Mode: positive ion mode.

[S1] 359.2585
81.0706 ... 36 "C6H9+"
95.0862 ... 38 "C7H11+"
107.0861 ... 25 "C8H11+"
109.1017 ... 40 "C8H13+"
121.1016 ... 36 "C9H13+"
135.1172 ... 24 "C10H15+"
147.1172 ... 29 "C11H15+"
149.1329 ... 23 "C11H17+"
159.1172 ... 46 "C12H15+"
161.1328 ... 33 "C12H17+"
173.1330 ... 22 "C13H17+"
281.2269 ... 25
323.2374 ... 28 "C23H31O+"
341.2482 ... 100 "C23H33O2+"
Best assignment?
Level 3: related to the [M+H-H2O]+ ion of Deoxycholic acid, CC(CCC(=O)O)C1CCC2C3CCC4CC(O)CCC4(C)C3CC(O)C12C, with -CH4 (-16.0313 Da). 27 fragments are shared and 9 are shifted. That gives C23H35O3+. The link is tentative. Observed at 12.3 min.

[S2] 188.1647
57.0709 ... 17 "C4H9+"
62.0610 ... 100 "C2H8NO+"
109.1017 ... 7 "C8H13+"
123.1174 ... 5 "C9H15+"
124.0761 ... 9
124.1205 ... 10
125.0965 ... 6 "C8H13O+"
127.1121 ... 15 "C8H15O+"
142.1595 ... 8 "C9H20N+"
170.1541 ... 5 "C10H20NO+"
171.1384 ... 21 "C10H19O2+"
188.1652 ... 14 "C10H22NO2+ precursor"
Best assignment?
Likely formula C10H21NO2 ([M+H]+, ion C10H22NO2+). Estimated probability 0.98. Observed at 12.3 min.
Structure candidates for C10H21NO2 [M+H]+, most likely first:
- NAE 8:0, CCCCCCCC(=O)NCCO 49%
- something else 51%

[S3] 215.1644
67.0551 ... 17 "C5H7+"
69.0707 ... 20 "C5H9+"
81.0706 ... 20 "C6H9+"
91.0549 ... 14 "C7H7+"
95.0862 ... 35 "C7H11+"
97.0654 ... 100 "C6H9O+"
99.0446 ... 37 "C5H7O2+"
107.0861 ... 27 "C8H11+"
109.1017 ... 66 "C8H13+"
123.0809 ... 19
133.1015 ... 100 "C10H13+"
151.1121 ... 70 "C10H15O+"
161.1328 ... 27 "C12H17+"
179.1435 ... 16 "C12H19O+"
Annotation?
Likely formula C12H22O3 ([M+H]+, ion C12H23O3+). Estimated probability 0.98. Observed at 12.3 min.

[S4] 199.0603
69.0707 ... 28 "C5H9+"
93.0706 ... 13 "C7H9+"
95.0497 ... 23 "C6H7O+"
95.0861 ... 20
97.0654 ... 14 "C6H9O+"
107.0860 ... 14
111.1173 ... 18
121.1016 ... 19
123.0445 ... 21 "C7H7O2+"
123.0808 ... 31
135.1171 ... 16
140.0470 ... 100 "C7H8O3+•"
155.0705 ... 27 "C8H11O3+"
181.1227 ... 15
Best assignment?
Likely formula C9H10O5 ([M+H]+, ion C9H11O5+). Likely class: Benzene and substituted derivatives. Estimated probability 0.99. Observed at 12.3 min.
Structure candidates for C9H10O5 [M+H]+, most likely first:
- Syringic acid, COc1cc(C(=O)O)cc(OC)c1O 18%
- 3-Hydroxy-4,5-dimethoxybenzoic acid, COc1cc(C(=O)O)cc(O)c1OC 8%
- something else 74%

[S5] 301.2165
81.0706 ... 60 "C6H9+"
93.0705 ... 53 "C7H9+"
95.0861 ... 75 "C7H11+"
97.0654 ... 100 "C6H9O+"
105.0704 ... 51 "C8H9+"
107.0860 ... 76 "C8H11+"
109.1017 ... 63 "C8H13+"
119.0859 ... 55 "C9H11+"
121.1016 ... 80 "C9H13+"
133.1015 ... 68 "C10H13+"
191.1436 ... 65 "C13H19O+"
201.1642 ... 49 "C15H21+"
247.1697 ... 85 "C16H23O2+"
265.1798 ... 53
What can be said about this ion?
Composition C20H29O2+; not identified further. Estimated probability 1.00. Observed at 12.4 min.

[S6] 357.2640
81.0707 ... 32 "C6H9+"
93.0705 ... 23 "C7H9+"
95.0498 ... 100 "C6H7O+"
95.0862 ... 33 "C7H11+"
107.0861 ... 16 "C8H11+"
109.0654 ... 31 "C7H9O+"
109.1018 ... 26 "C8H13+"
121.1016 ... 16 "C9H13+"
123.1173 ... 36 "C9H15+"
135.1172 ... 16 "C10H15+"
137.1328 ... 13 "C10H17+"
147.1172 ... 19 "C11H15+"
303.2324 ... 22 "C20H31O2+"
321.2436 ... 22 "C20H33O3+"
What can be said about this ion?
Likely formula C20H36O5 ([M+H]+, ion C20H37O5+). Estimated probability 0.78. Observed at 12.4 min.

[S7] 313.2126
70.0659 ... 100 "C4H8N+"
81.0706 ... 7 "C6H9+"
93.0705 ... 6 "C7H9+"
95.0861 ... 7 "C7H11+"
107.0860 ... 6 "C8H11+"
109.0654 ... 5 "C7H9O+"
109.1017 ... 5 "C8H13+"
121.1016 ... 7 "C9H13+"
123.0808 ... 7 "C8H11O+"
133.1015 ... 5 "C10H13+"
135.1170 ... 5 "C10H15+"
168.1386 ... 38 "C10H18NO+"
169.0862 ... 5 "C9H13O3+"
196.1336 ... 15 "C11H18NO2+"
What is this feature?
Likely formula C16H28N2O4 ([M+H]+, ion C16H29N2O4+). Likely class: Carboxylic acids and derivatives. Estimated probability 1.00. Observed at 12.4 min.

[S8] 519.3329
95.0862 ... 73 "C7H11+"
107.0862 ... 71 "C8H11+"
109.1017 ... 51 "C8H13+"
119.0859 ... 64 "C9H11+"
121.1017 ... 71 "C9H13+"
133.1016 ... 58 "C10H13+"
145.1015 ... 61 "C11H13+"
147.1172 ... 54 "C11H15+"
159.1172 ... 70 "C12H15+"
173.1327 ... 73 "C13H17+"
175.1487 ... 100 "C13H19+"
187.1485 ... 64 "C14H19+"
215.1434 ... 52 "C15H19O+"
221.1540 ... 71 "C14H21O2+"
Which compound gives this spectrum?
Ion formula probably C30H47O7+. Estimated probability 0.88. Observed at 12.4 min.

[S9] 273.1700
81.0707 ... 48 "C6H9+"
95.0863 ... 78 "C7H11+"
97.0654 ... 44 "C6H9O+"
101.0603 ... 43 "C5H9O2+"
107.0861 ... 47 "C8H11+"
121.1016 ... 61 "C9H13+"
123.0810 ... 46 "C8H11O+"
135.1172 ... 42 "C10H15+"
157.0865 ... 54 "C8H13O3+"
173.1330 ... 45 "C13H17+"
181.1228 ... 62 "C11H17O2+"
191.1437 ... 54 "C13H19O+"
201.1279 ... 40 "C14H17O+"
219.1387 ... 100 "C14H19O2+"
Annotation?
Composition C14H25O5+; not identified further. Estimated probability 0.93. Observed at 12.4 min.

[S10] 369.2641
69.0708 ... 34 "C5H9+"
81.0707 ... 25 "C6H9+"
83.0863 ... 24 "C6H11+"
95.0862 ... 32 "C7H11+"
107.0862 ... 23 "C8H11+"
109.0654 ... 33 "C7H9O+"
109.1018 ... 32 "C8H13+"
121.1017 ... 26 "C9H13+"
123.0810 ... 24 "C8H11O+"
127.0758 ... 75 "C7H11O2+"
208.0433 ... 60
264.1060 ... 30
277.2171 ... 100 "C18H29O2+"
351.2333 ... 26
What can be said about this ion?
Composition C21H37O5+; not identified further. Estimated probability 0.93. Observed at 12.4 min.

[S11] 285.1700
95.0862 ... 42 "C7H11+"
97.0655 ... 47 "C6H9O+"
109.1017 ... 35 "C8H13+"
113.0603 ... 61 "C6H9O2+"
119.0859 ... 31 "C9H11+"
123.0809 ... 51 "C8H11O+"
137.0964 ... 40 "C9H13O+"
161.1329 ... 30 "C12H17+"
197.1541 ... 29 "C12H21O2+"
203.1436 ... 79 "C14H19O+"
209.1178 ... 45 "C12H17O3+"
221.1542 ... 100 "C14H21O2+"
231.1387 ... 39 "C15H19O2+"
249.1489 ... 87 "C15H21O3+"
Annotation?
Composition C15H25O5+; not identified further. Estimated probability 1.00. Observed at 12.4 min.

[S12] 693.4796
153.0911 ... 6 "C9H13O2+"
167.1068 ... 7 "C10H15O2+"
239.1796 ... 4 "C18H23+"
257.1903 ... 10 "C18H25O+"
265.2166 ... 6 "C17H29O2+"
275.2006 ... 65 "C18H27O2+"
293.2111 ... 100 "C18H29O3+"
311.2219 ... 12 "C18H31O4+"
What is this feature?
Composition C36H69O12+; not identified further. Likely class: Fatty Acyls. Estimated probability 0.93. Observed at 12.4 min.
Structure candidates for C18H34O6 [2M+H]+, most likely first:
- Phloionic acid, O=C(O)CCCCCCCC(O)C(O)CCCCCCCC(=O)O 20%
- something else 80%

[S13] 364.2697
81.0706 ... 6 "C6H9+"
95.0861 ... 6 "C7H11+"
109.1017 ... 5 "C8H13+"
121.1016 ... 7 "C9H13+"
133.1015 ... 5 "C10H13+"
147.1171 ... 5 "C11H15+"
153.0913 ... 8 "C9H13O2+"
167.1070 ... 8 "C10H15O2+"
239.1797 ... 6
247.2061 ... 5 "C17H27O+"
257.1904 ... 11
265.2167 ... 9 "C17H29O2+"
275.2010 ... 65 "C18H27O2+"
293.2114 ... 100 "C18H29O3+"
Which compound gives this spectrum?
Likely formula C18H34O6 ([M+NH4]+, ion C18H38NO6+). Likely class: Fatty Acyls. Estimated probability 0.99. Observed at 12.4 min.
Structure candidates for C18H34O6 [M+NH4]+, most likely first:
- Phloionic acid, O=C(O)CCCCCCCC(O)C(O)CCCCCCCC(=O)O 30%
- something else 70%

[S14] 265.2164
67.0551 ... 50 "C5H7+"
81.0707 ... 100 "C6H9+"
93.0705 ... 37 "C7H9+"
95.0862 ... 92 "C7H11+"
107.0861 ... 43 "C8H11+"
109.1017 ... 77 "C8H13+"
121.1017 ... 57 "C9H13+"
123.1174 ... 31 "C9H15+"
133.1017 ... 28 "C10H13+"
135.1173 ... 27 "C10H15+"
147.1172 ... 32 "C11H15+"
247.1699 ... 26
247.2058 ... 29 "C17H27O+"
265.2170 ... 48 "C17H29O2+ precursor"
Which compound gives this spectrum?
Composition C17H29O2+; not identified further. Likely class: Fatty Acyls. Estimated probability 1.00. Observed at 12.5 min.

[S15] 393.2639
95.0862 ... 20
171.1173 ... 17 "C13H15+"
195.1173 ... 21 "C15H15+"
213.1279 ... 34 "C15H17O+"
231.1383 ... 35 "C15H19O2+"
239.1435 ... 35
257.1541 ... 83
271.1700 ... 17
277.1958 ... 28 "C21H25+"
283.1699 ... 20
303.2115 ... 23 "C23H27+"
321.2220 ... 96 "C23H29O+"
339.2327 ... 100 "C23H31O2+"
357.2409 ... 33
Which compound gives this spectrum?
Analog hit: a known compound | CC(C=CC(=O)O)C1CCC2C3C(O)C(O)C4CC(O)CCC4(C)C3CCC12C | [M+H]+ | delta -14.0157 | -CH2. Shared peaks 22, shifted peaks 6. Formula C23H36O5, [M+H]+. The formula is firmer than the structure. Observed at 12.5 min.

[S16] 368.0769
123.0810 ... 5
158.0606 ... 8 "C10H8NO+"
212.0352 ... 6
250.0869 ... 42 "C16H12NO2+"
252.1025 ... 100 "C16H14NO2+"
254.0811 ... 8 "C15H12NO3+"
262.0504 ... 6
274.0358 ... 6 "C13H8NO6+"
278.0820 ... 86 "C17H12NO3+"
296.0925 ... 15 "C17H14NO4+"
324.0877 ... 37 "C18H14NO5+"
332.2241 ... 12
350.0667 ... 6 "C19H12NO6+"
350.2347 ... 15
Which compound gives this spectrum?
Composition C19H14NO7+; not identified further. Estimated probability 0.99. Observed at 12.5 min.

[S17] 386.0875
84.0815 ... 16
158.0606 ... 7 "C10H8NO+"
204.1390 ... 7
250.0868 ... 40 "C16H12NO2+"
252.1025 ... 100 "C16H14NO2+"
254.0818 ... 8 "C15H12NO3+"
262.0504 ... 6
274.0354 ... 9 "C13H8NO6+"
278.0819 ... 95 "C17H12NO3+"
296.0927 ... 15 "C17H14NO4+"
322.0723 ... 5 "C18H12NO5+"
324.0875 ... 67 "C18H14NO5+"
340.1913 ... 6
350.0664 ... 7 "C19H12NO6+"
What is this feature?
Likely formula C19H15NO8 ([M+H]+, ion C19H16NO8+). Estimated probability 0.96. Observed at 12.5 min.

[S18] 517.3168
95.0862 ... 10 "C7H11+"
119.0861 ... 13 "C9H11+"
135.1172 ... 8 "C10H15+"
145.1015 ... 11 "C11H13+"
147.1173 ... 9 "C11H15+"
173.1330 ... 17 "C13H17+"
175.1487 ... 69 "C13H19+"
187.1486 ... 9 "C14H19+"
193.1592 ... 10 "C13H21O+"
203.1437 ... 9 "C14H19O+"
221.1541 ... 100 "C14H21O2+"
435.2912 ... 9 "C29H39O3+"
453.3016 ... 10 "C29H41O4+"
517.3189 ... 8 "C30H45O7+ precursor"
Which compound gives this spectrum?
Likely formula C30H44O7 ([M+H]+, ion C30H45O7+). Likely class: Prenol lipids. Estimated probability 0.85. Observed at 12.5 min.

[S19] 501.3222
107.0861 ... 52 "C8H11+"
119.0859 ... 53 "C9H11+"
121.1016 ... 55 "C9H13+"
133.1014 ... 53 "C10H13+"
145.1015 ... 57 "C11H13+"
147.1172 ... 56 "C11H15+"
159.1171 ... 58 "C12H15+"
173.1330 ... 100 "C13H17+"
175.1486 ... 65 "C13H19+"
187.1485 ... 60 "C14H19+"
215.1436 ... 50 "C15H19O+"
233.1543 ... 53 "C15H21O2+"
465.3024 ... 72 "C30H41O4+"
483.3158 ... 69
Best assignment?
Composition C30H45O6+; not identified further. Estimated probability 1.00. Observed at 12.5 min.

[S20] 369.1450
84.0815 ... 11 "C5H10N+"
95.0862 ... 5 "C7H11+"
109.0654 ... 7 "C7H9O+"
109.1019 ... 6 "C8H13+"
121.1016 ... 6 "C9H13+"
123.0811 ... 6 "C8H11O+"
126.0918 ... 14 "C7H12NO+"
127.0758 ... 16 "C7H11O2+"
253.1059 ... 8
263.1186 ... 15 "C17H15N2O+"
279.0855 ... 8
281.1292 ... 100 "C17H17N2O2+"
323.1398 ... 31 "C19H19N2O3+"
334.2387 ... 8
Which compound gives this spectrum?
Likely formula C20H20N2O5 ([M+H]+, ion C20H21N2O5+). Estimated probability 0.73. Observed at 12.6 min.

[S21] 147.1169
55.0551 ... 3 "C4H7+"
67.0551 ... 5 "C5H7+"
69.0707 ... 3 "C5H9+"
79.0550 ... 5 "C6H7+"
81.0706 ... 6 "C6H9+"
91.0549 ... 32 "C7H7+"
93.0705 ... 3 "C7H9+"
101.0604 ... 6
105.0704 ... 53 "C8H9+"
119.0860 ... 69 "C9H11+"
120.0897 ... 3
123.9647 ... 4
129.0705 ... 4
147.1171 ... 100 "C11H15+ precursor"
Annotation?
Composition C11H15+; not identified further. Estimated probability 1.00. Observed at 12.6 min.

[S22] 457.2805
81.0706 ... 4 "C6H9+"
147.1172 ... 19 "C11H15+"
165.1278 ... 15 "C11H17O+"
211.1330 ... 8 "C12H19O3+"
229.1438 ... 100 "C12H21O4+"
Annotation?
Composition C24H41O8+; not identified further. Likely class: Fatty Acyls. Estimated probability 1.00. Observed at 12.6 min.

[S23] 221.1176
105.0704 ... 22 "C8H9+"
111.0809 ... 20 "C7H11O+"
119.0860 ... 27 "C9H11+"
133.1014 ... 41 "C10H13+"
137.0964 ... 24 "C9H13O+"
161.0964 ... 100 "C11H13O+"
161.1328 ... 34
175.1121 ... 26 "C12H15O+"
175.1486 ... 29
179.1071 ... 86 "C11H15O2+"
193.1596 ... 25
203.1072 ... 44 "C13H15O2+"
203.1435 ... 28
221.1180 ... 28 "C13H17O3+ precursor"
Identity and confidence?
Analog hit: 1,2-Dihydro-alpha-santonin | CC1=C2C3OC(=O)C(C)C3CCC2(C)CCC1=O | [M+H]+ | delta -28.0313 | -C2H4. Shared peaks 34, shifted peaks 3. Formula C13H16O3, [M+H]+. The link is tentative. Observed at 12.6 min.

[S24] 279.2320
67.0551 ... 51 "C5H7+"
69.0708 ... 21 "C5H9+"
81.0707 ... 88 "C6H9+"
93.0705 ... 24 "C7H9+"
95.0862 ... 100 "C7H11+"
107.0861 ... 24 "C8H11+"
109.1017 ... 64 "C8H13+"
121.1017 ... 34 "C9H13+"
123.1173 ... 31 "C9H15+"
135.1172 ... 32 "C10H15+"
149.0237 ... 95
161.1329 ... 19 "C12H17+"
261.2221 ... 33 "C18H29O+"
279.2327 ... 56 "C18H31O2+ precursor"
What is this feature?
Composition C18H31O2+; not identified further. Likely class: Fatty Acyls. Estimated probability 1.00. Observed at 12.6 min.

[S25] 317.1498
81.0706 ... 7 "C6H9+"
95.0862 ... 9 "C7H11+"
109.1017 ... 7 "C8H13+"
152.0709 ... 7 "C8H10NO2+"
229.1341 ... 100 "C14H17N2O+"
255.1500 ... 19 "C16H19N2O+"
257.1289 ... 52 "C15H17N2O2+"
271.1447 ... 71 "C16H19N2O2+"
271.2054 ... 5
280.2358 ... 9
289.1553 ... 89 "C16H21N2O3+"
299.1396 ... 40 "C17H19N2O3+"
299.1998 ... 13
317.1490 ... 8 "C17H21N2O4+ precursor"
Best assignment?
Likely formula C17H20N2O4 ([M+H]+, ion C17H21N2O4+). Likely class: Tetrapyrroles and derivatives. Estimated probability 0.83. Observed at 12.6 min.
Structure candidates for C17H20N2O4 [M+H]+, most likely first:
- CCC1=C(C)C(=O)NC1=Cc1[nH]c(C=O)c(CCC(=O)O)c1C (in silico) 11%
- CCC1=C(C)C(=Cc2[nH]c(C=O)c(CCC(=O)O)c2C)NC1=O (in silico) 5%
- something else 84%

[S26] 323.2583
69.0707 ... 33 "C5H9+"
81.0707 ... 53 "C6H9+"
85.0655 ... 33 "C5H9O+"
95.0862 ... 57 "C7H11+"
107.0860 ... 35 "C8H11+"
109.0653 ... 100 "C7H9O+"
109.1017 ... 48 "C8H13+"
111.0446 ... 34 "C6H7O2+"
121.1016 ... 52 "C9H13+"
123.1174 ... 37 "C9H15+"
209.1177 ... 40 "C12H17O3+"
227.1278 ... 54
305.1758 ... 33
323.2588 ... 66 "C20H35O3+ precursor"
Identity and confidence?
Composition C20H35O3+; not identified further. Estimated probability 1.00. Observed at 12.6 min.

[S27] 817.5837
147.1170 ... 7 "C11H15+"
159.1170 ... 8 "C12H15+"
161.1326 ... 7 "C12H17+"
207.1382 ... 7 "C13H19O2+"
211.1485 ... 7 "C16H19+"
213.1641 ... 6 "C16H21+"
231.1744 ... 8 "C16H23O+"
247.1694 ... 21 "C16H23O2+"
259.1696 ... 9 "C17H23O2+"
261.1852 ... 24 "C17H25O2+"
319.2425 ... 5 "C24H31+"
337.2528 ... 11 "C24H33O+"
355.2631 ... 100 "C24H35O2+"
373.2736 ... 100 "C24H37O3+"
What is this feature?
Composition C48H81O10+; not identified further. Likely class: Steroids and steroid derivatives. Estimated probability 1.00. Observed at 12.7 min.
Structure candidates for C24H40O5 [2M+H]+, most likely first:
- cholic acid, CC(CCC(=O)O)C1CCC2C3C(O)CC4CC(O)CCC4(C)C3CC(O)C12C 30%
- something else 70%

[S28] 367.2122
81.0707 ... 34 "C6H9+"
107.0861 ... 42 "C8H11+"
121.1017 ... 60 "C9H13+"
123.0808 ... 44 "C8H11O+"
127.0758 ... 36 "C7H11O2+"
151.0757 ... 71 "C9H11O2+"
167.0707 ... 100 "C9H11O3+"
175.1123 ... 35 "C12H15O+"
177.1278 ... 33 "C12H17O+"
205.1229 ... 31 "C13H17O2+"
217.1230 ... 47 "C14H17O2+"
285.1858 ... 34 "C19H25O2+"
313.1804 ... 37 "C20H25O3+"
331.1903 ... 31 "C20H27O4+"
Annotation?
Composition C20H31O6+; not identified further. Estimated probability 0.99. Observed at 12.7 min.

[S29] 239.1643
95.0862 ... 49 "C7H11+"
107.0861 ... 28 "C8H11+"
109.1018 ... 37 "C8H13+"
119.0860 ... 36 "C9H11+"
121.1017 ... 46 "C9H13+"
123.0809 ... 100 "C8H11O+"
133.1016 ... 26 "C10H13+"
135.1172 ... 75 "C10H15+"
137.0965 ... 29 "C9H13O+"
175.1122 ... 28
175.1486 ... 45 "C13H19+"
181.0866 ... 25
221.1182 ... 27
221.1535 ... 26 "C14H21O2+"
What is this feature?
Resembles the [M+H]+ spectrum of Walleminone (C=C1CC(O)C(O)C(C)C(=O)CC2C1CC2(C)C, m/z 253.1798); the precursor differs by -CH2. 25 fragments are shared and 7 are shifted. So [M+H]+ of C14H22O3. Treat the relationship as a lead only. Observed at 12.7 min.

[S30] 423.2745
70.0659 ... 5
95.0862 ... 5 "C7H11+"
107.0862 ... 5 "C8H11+"
209.1330 ... 8 "C16H17+"
213.1239 ... 23
225.1643 ... 7 "C17H21+"
299.2013 ... 6
315.2119 ... 5
323.2367 ... 7 "C23H31O+"
333.2222 ... 21 "C24H29O+"
341.2489 ... 5 "C23H33O2+"
351.2324 ... 53 "C24H31O2+"
369.2432 ... 100 "C24H33O3+"
387.2545 ... 17 "C24H35O4+"
Annotation?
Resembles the [M+H]+ spectrum of 3-alpha-7-beta-12-keto (CC(CCC(=O)O)C1CCC2C3C(O)CC4CC(O)CCC4(C)C3CC(=O)C12C, m/z 407.2792); the precursor differs by +O. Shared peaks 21, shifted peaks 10. Formula C24H38O6, [M+H]+. The link is tentative. Observed at 12.7 min.

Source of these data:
Sample origin: Mus musculus
Mass spectrometer: Q-Exactive
Study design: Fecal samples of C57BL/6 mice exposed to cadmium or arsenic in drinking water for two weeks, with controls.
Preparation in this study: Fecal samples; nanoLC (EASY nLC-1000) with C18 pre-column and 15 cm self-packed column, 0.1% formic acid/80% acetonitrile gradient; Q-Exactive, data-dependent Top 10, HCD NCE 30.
Material: feces
Time: 2 weeks exposure
Strain: C57BL/6
Method: nanoLC Q-Exactive positive DDA
Medium: drinking water
Title: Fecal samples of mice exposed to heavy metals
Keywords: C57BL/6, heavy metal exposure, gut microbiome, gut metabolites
